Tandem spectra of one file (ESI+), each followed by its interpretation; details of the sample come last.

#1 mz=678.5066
537.4864;1.00 [C34H65O4+]
477.3197;0.55
538.4944;0.51
539.4914;0.19
358.1692;0.17
247.1599;0.13
268.2624;0.12 [C17H34NO+]
248.1250;0.10
252.1260;0.10
234.1082;0.09
423.2796;0.09
393.2395;0.09 [C19H38O6P+]
267.1466;0.09
534.0581;0.08
205.1523;0.08
314.1569;0.08
441.3279;0.08
246.1430;0.08
451.4180;0.08
280.2025;0.07 [C13H31NO3P+]
356.2854;0.07
479.9952;0.07
563.3561;0.07
271.1356;0.07
302.8283;0.07
520.9989;0.07
312.1660;0.07
470.2967;0.07
Interpretation: Fragments are those of a phosphatidylethanolamine. Mass fits PE 31:0, C36H72NO8P, as [M+H]+. RT = 562 s

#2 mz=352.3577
270.2796;1.00 [C17H36NO+ (C6H10 lost)]
271.2820;0.18
352.3540;0.11 [precursor]
Interpretation: Ion C23H46NO+, likely [M+H]+ of C23H45NO; structure open. RT = 560 s.
Chance of each structure for C23H45NO [M+H]+: N-cyclohexylheptadecanamide, CCCCCCCCCCCCCCCCC(=O)NC1CCCCC1 (0.25) | CCCCCCCCCCCCCCCC(=O)N(C)C1CCCCC1 (in silico) (0.04) | not listed (0.71)

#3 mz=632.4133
632.4160;1.00 [precursor]
572.3913;0.72 [C32H55NNaO6+ (C2H4O2 lost)]
516.3274;0.41 [C28H47NNaO6+]
630.3916;0.21
249.1058;0.17
573.4102;0.15 [C33H58NaO6+ (CHNO2 lost)]
573.3887;0.14
209.0822;0.11
460.2669;0.11 [C24H39NNaO6+]
570.3973;0.11
308.1442;0.10
309.1529;0.10 [C13H25O8+]
518.2652;0.10
262.1463;0.10
520.2924;0.10
575.3419;0.09 [C30H50NNaO8+•]
261.1363;0.09 [C15H19NO3+•]
244.1297;0.09 [C13H19NNaO2+]
223.0945;0.09 [C10H16NaO4+]
299.1605;0.09 [C17H24NaO3+]
458.2576;0.09
226.1280;0.08 [C8H20NO6+]
326.1693;0.08
218.1607;0.08
253.1451;0.08 [C17H19NO+•]
218.1161;0.08
574.3892;0.08
271.1099;0.08
Interpretation: The ion is C34H59NNaO8+. Another ion of the same compound would help confirm this. RT = 538 s

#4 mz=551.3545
551.3538;1.00 [precursor]
491.3326;0.48 [C27H48NaO6+ (C2H4O2 lost)]
185.0801;0.28 [C9H13O4+]
379.2108;0.25
439.2312;0.23 [C21H36NaO8+]
492.3347;0.19
549.3389;0.11
440.2306;0.08
437.2135;0.07 [C21H34NaO8+]
380.2140;0.07
186.0809;0.06
377.1952;0.05
267.0807;0.05
305.1724;0.05 [C16H26NaO4+]
325.0917;0.04
183.0648;0.04 [C9H11O4+]
438.2242;0.04
293.1698;0.03
207.0602;0.03
327.1047;0.03 [C13H20NaO8+]
493.3315;0.02
265.0691;0.02 [C11H14NaO6+]
441.5034;0.02
Interpretation: Ion C29H52NaO8+, likely [M+Na]+ of C29H52O8; structure open. RT = 539 s

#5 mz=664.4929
523.4711;1.00 [C33H63O4+]
524.4752;0.26
650.4545;0.26
661.3868;0.26
662.3923;0.24
298.2661;0.18
282.2735;0.17
279.1553;0.16
316.9643;0.16
463.2834;0.16 [C23H44O7P+]
607.5433;0.16
301.1458;0.15
404.3134;0.15
226.1246;0.14
326.2288;0.14
233.2257;0.13 [C17H29+]
193.0426;0.13
551.2898;0.13
456.2195;0.13
447.2799;0.12
617.5352;0.11
331.2095;0.11
615.3696;0.11
635.5315;0.11
251.1632;0.11 [C15H23O3+]
321.2900;0.10
404.2630;0.10
285.2401;0.10
Interpretation: PE 30:0, C35H70NO8P, [M+H]+; phosphatidylethanolamine by its class-specific fragments. Only the total of carbons and double bonds is known. RT = 524 s

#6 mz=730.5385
589.5188;1.00 [C38H69O4+]
590.5220;0.44
591.5296;0.12
586.4934;0.10 [C34H69NO4P+]
308.2874;0.08
564.5098;0.08 [C32H71NO4P+]
294.2838;0.05
184.0729;0.05
339.2898;0.05 [C21H39O3+]
563.5002;0.05 [C36H67O4+]
590.5893;0.05 [C39H76NO2+]
327.0768;0.04
565.5172;0.04 [C36H69O4+]
Interpretation: PE 35:2, C40H76NO8P, [M+H]+; phosphatidylethanolamine by its class-specific fragments. Only the total of carbons and double bonds is known. RT = 574 s

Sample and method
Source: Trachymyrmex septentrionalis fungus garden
Mass spectrometer: maXis
Extract: dichloromethane/methanol
Method: C18 reversed phase, ESI, maXis Q-TOF
Material: fungus garden
Dataset: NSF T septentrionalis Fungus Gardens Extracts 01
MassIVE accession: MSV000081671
